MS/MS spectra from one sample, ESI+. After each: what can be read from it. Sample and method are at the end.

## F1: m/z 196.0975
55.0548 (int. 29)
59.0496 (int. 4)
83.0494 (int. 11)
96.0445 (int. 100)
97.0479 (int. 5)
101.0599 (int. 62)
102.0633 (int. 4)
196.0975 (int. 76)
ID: The ion is C10H14NO3+. (p = 0.99). tR 0.4 min.
Assigned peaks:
- 196.0975 precursor
- 101.0599 C5H9O2+ loss of C5H5NO
- 96.0445 C5H6NO+ loss of C5H8O2
- 83.0494 C5H7O+ loss of C5H7NO2
- 59.0496 C3H7O+ loss of C7H7NO2
- 55.0548 C4H7+ loss of C6H7NO3
Ranked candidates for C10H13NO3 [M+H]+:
- 5-(4-oxo-1-pyridinyl)pentanoic acid, O=C(O)CCCCn1ccc(=O)cc1: 14%
- O=C([O-])CCCC[n+]1cccc(O)c1 (in silico): 3%
- something else: 83%

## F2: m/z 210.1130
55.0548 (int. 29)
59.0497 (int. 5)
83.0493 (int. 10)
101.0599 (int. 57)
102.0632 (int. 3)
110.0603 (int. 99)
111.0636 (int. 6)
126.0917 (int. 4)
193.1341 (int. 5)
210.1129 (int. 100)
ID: The ion is C11H16NO3+. (p = 0.99). tR 0.5 min.
Assigned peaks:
- 210.1129 precursor
- 126.0917 C7H12NO+ loss of C4H4O2
- 110.0603 C6H8NO+ loss of C5H8O2
- 101.0599 C5H9O2+ loss of C6H7NO
- 83.0493 C5H7O+ loss of C6H9NO2
- 59.0497 C3H7O+ loss of C8H9NO2
- 55.0548 C4H7+ loss of C7H9NO3
Ranked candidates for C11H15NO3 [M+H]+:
- 5-(4-methyl-2-oxo-1-pyridinyl)pentanoic acid, Cc1ccn(CCCCC(=O)O)c(=O)c1: 6%
- 5-(3-methyl-2-oxo-1-pyridinyl)pentanoic acid, Cc1cccn(CCCCC(=O)O)c1=O: 4%
- something else: 90%

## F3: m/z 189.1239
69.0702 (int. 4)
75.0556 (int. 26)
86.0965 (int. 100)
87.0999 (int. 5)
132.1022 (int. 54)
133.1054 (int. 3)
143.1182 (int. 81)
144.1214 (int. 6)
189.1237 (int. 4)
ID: C8H17N2O3+; most likely C8H16N2O3 as [M+H]+. No structure assigned. (p = 0.97). tR 0.6 min.
Assigned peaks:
- 189.1237 precursor
- 143.1182 C7H15N2O+ loss of CH2O2
- 132.1022 C6H14NO2+ loss of C2H3NO
- 86.0965 C5H12N+ loss of C3H5NO3
- 75.0556 C2H7N2O+ loss of C6H10O2
- 69.0702 C5H9+ loss of C3H8N2O3
Ranked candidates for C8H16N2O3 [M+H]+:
- Gly-Ile, CCC(C)C(NC(=O)CN)C(=O)O: 15%
- Gly-Leu, CC(C)CC(NC(=O)CN)C(=O)O: 12%
- something else: 73%

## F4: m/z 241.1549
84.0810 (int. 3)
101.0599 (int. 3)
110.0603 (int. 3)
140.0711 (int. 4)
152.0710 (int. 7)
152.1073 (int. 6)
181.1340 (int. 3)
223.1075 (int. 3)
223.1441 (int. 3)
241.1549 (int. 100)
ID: The ion is C12H21N2O3+. (p = 0.91). tR 0.6 min.
Assigned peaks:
- 241.1549 precursor
- 223.1441 C12H19N2O2+ loss of H2O
- 181.1340 C10H17N2O+ loss of C2H4O2
- 152.1073 C9H14NO+ loss of C3H7NO2
- 152.0710 C8H10NO2+ loss of C4H11NO
- 140.0711 C7H10NO2+ loss of C5H11NO
- 110.0603 C6H8NO+ loss of C6H13NO2
- 101.0599 C5H9O2+ loss of C7H12N2O
- 84.0810 C5H10N+ loss of C7H11NO3

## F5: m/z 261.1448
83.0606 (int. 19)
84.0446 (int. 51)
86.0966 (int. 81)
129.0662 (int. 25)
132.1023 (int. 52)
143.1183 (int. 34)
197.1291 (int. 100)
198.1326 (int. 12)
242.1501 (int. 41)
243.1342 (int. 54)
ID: C11H21N2O5+; most likely C11H20N2O5 as [M+H]+. No structure assigned. (p = 0.97). tR 0.6 min.
Assigned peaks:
- 243.1342 C11H19N2O4+ loss of H2O
- 197.1291 C10H17N2O2+ loss of CH2O2 + H2O
- 143.1183 C7H15N2O+ loss of C4H6O4
- 132.1023 C6H14NO2+ loss of C5H7NO3
- 129.0662 C5H9N2O2+ loss of C6H12O3
- 86.0966 C5H12N+ loss of C6H9NO5
- 84.0446 C4H6NO+ loss of C7H15NO4
- 83.0606 C4H7N2+ loss of C7H14O5
Ranked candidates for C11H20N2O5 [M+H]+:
- glutamylisoleucine, CCC(C)C(NC(=O)C(N)CCC(=O)O)C(=O)O: 43%
- Glu-Leu, CC(C)CC(NC(=O)C(N)CCC(=O)O)C(=O)O: 3%
- gamma-Glu-Ile, CCC(C)C(NC(=O)CCC(N)C(=O)O)C(=O)O: 3%
- something else: 51%

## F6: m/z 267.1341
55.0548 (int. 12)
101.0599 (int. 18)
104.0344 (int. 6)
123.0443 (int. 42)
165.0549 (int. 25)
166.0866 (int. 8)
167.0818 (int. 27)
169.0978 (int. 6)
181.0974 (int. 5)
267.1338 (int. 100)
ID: The ion is C13H19N2O4+. This ion alone may not settle the call. (p = 0.97). tR 0.7 min.
Assigned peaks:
- 267.1338 precursor
- 181.0974 C9H13N2O2+ loss of C4H6O2
- 169.0978 C8H13N2O2+ loss of C5H6O2
- 167.0818 C8H11N2O2+ loss of C5H8O2
- 166.0866 C9H12NO2+ loss of C4H7NO2
- 165.0549 C9H9O3+ loss of C4H10N2O
- 123.0443 C7H7O2+ loss of C6H12N2O2
- 104.0344 C3H6NO3+ loss of C10H13NO
- 101.0599 C5H9O2+ loss of C8H10N2O2
- 55.0548 C4H7+

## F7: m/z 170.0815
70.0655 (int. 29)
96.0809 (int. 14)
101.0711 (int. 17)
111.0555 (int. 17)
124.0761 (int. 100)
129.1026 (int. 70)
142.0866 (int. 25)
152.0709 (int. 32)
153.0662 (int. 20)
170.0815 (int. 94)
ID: The ion is C8H12NO3+. (p = 0.98). tR 0.7 min.
Assigned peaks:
- 170.0815 precursor
- 152.0709 C8H10NO2+ loss of H2O
- 142.0866 C7H12NO2+ loss of CO
- 124.0761 C7H10NO+ loss of CH2O2
- 96.0809 C6H10N+ loss of C2H2O3
- 70.0655 C4H8N+ loss of C4H4O3

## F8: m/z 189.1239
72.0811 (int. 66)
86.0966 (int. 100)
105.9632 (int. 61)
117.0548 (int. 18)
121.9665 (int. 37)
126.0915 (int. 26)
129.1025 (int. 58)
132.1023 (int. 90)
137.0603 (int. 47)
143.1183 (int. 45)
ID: C8H17N2O3+; most likely C8H16N2O3 as [M+H]+. No structure assigned. (p = 0.92). tR 0.7 min.
Assigned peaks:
- 143.1183 C7H15N2O+ loss of CH2O2
- 132.1023 C6H14NO2+ loss of C2H3NO
- 129.1025 C6H13N2O+ loss of C2H4O2
- 126.0915 C7H12NO+ loss of CH5NO2
- 117.0548 C5H9O3+ loss of C3H8N2
- 86.0966 C5H12N+ loss of C3H5NO3
- 72.0811 C4H10N+ loss of C4H7NO3

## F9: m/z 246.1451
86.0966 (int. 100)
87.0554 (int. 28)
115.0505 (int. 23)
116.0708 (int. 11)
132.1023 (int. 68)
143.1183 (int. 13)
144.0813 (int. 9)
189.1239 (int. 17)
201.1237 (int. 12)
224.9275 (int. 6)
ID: Level 3: related to the [M+H]+ ion of H-Gly-Gly-Pro-OH, NCC(=O)NCC(=O)N1CCCC1C(=O)O, with +CH4 (+16.0313 Da). Likely C10H19N3O4, observed as [M+H]+. Treat the relationship as a lead only. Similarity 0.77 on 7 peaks. tR 0.8 min.
Assigned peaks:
- 201.1237 C9H17N2O3+ loss of CH3NO
- 189.1239 C8H17N2O3+ loss of C2H3NO
- 143.1183 C7H15N2O+ loss of C3H5NO3
- 132.1023 C6H14NO2+ loss of C4H6N2O2
- 116.0708 C5H10NO2+ loss of C5H10N2O2
- 115.0505 C4H7N2O2+ loss of C6H13NO2
- 87.0554 C3H7N2O+ loss of C7H13NO3
- 86.0966 C5H12N+ loss of C5H8N2O4

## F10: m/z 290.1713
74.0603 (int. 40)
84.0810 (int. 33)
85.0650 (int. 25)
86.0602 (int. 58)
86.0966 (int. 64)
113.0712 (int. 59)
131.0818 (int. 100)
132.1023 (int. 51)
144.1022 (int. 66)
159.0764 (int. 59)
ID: C12H24N3O5+; most likely C12H23N3O5 as [M+H]+. No structure assigned. (p = 0.93). tR 0.8 min.
Assigned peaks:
- 159.0764 C6H11N2O3+ loss of C6H13NO2
- 144.1022 C7H14NO2+ loss of C5H10N2O3
- 132.1023 C6H14NO2+ loss of C6H10N2O3
- 131.0818 C5H11N2O2+ loss of C7H13NO3
- 113.0712 C5H9N2O+ loss of C7H15NO4
- 86.0966 C5H12N+
- 86.0602 C4H8NO+
- 85.0650 C5H9O+
- 84.0810 C5H10N+
- 74.0603 C3H8NO+
Ranked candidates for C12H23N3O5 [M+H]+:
- Gly-Thr-Leu, CC(C)CC(NC(=O)C(NC(=O)CN)C(C)O)C(=O)O: 14%
- Gly-Thr-Ile, CCC(C)C(NC(=O)C(NC(=O)CN)C(C)O)C(=O)O: 3%
- something else: 83%

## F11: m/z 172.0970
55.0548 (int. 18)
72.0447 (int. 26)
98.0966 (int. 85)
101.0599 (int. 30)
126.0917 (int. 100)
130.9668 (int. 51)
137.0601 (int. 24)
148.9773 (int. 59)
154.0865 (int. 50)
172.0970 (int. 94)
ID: The ion is C8H14NO3+. (p = 0.99). tR 0.9 min.
Assigned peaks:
- 172.0970 precursor
- 154.0865 C8H12NO2+ loss of H2O
- 137.0601 C8H9O2+ loss of H2O + NH3
- 126.0917 C7H12NO+ loss of CH2O2
- 101.0599 C5H9O2+ loss of C3H5NO
- 98.0966 C6H12N+ loss of C2H2O3
- 72.0447 C3H6NO+ loss of C5H8O2
- 55.0548 C4H7+ loss of C4H7NO3

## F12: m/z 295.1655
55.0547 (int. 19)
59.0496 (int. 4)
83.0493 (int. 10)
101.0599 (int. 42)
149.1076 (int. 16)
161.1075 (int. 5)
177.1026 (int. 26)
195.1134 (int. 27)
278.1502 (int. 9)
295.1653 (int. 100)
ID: The ion is C15H23N2O4+. (p = 0.95). tR 0.9 min.
Assigned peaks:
- 295.1653 precursor
- 195.1134 C10H15N2O2+ loss of C5H8O2
- 177.1026 C10H13N2O+ loss of C5H10O3
- 161.1075 C10H13N2+ loss of C5H10O4
- 149.1076 C9H13N2+ loss of C6H10O4
- 101.0599 C5H9O2+ loss of C10H14N2O2
- 83.0493 C5H7O+
- 59.0496 C3H7O+
- 55.0547 C4H7+

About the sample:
Source: Homo sapiens
MS platform: Q Exactive
Preparation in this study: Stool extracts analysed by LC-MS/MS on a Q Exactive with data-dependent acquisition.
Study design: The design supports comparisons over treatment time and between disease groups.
This injection: material: feces; time: week 2; clinical group: inflammatory bowel disease
Dataset: Untargeted Metabolomics Samples UCSD
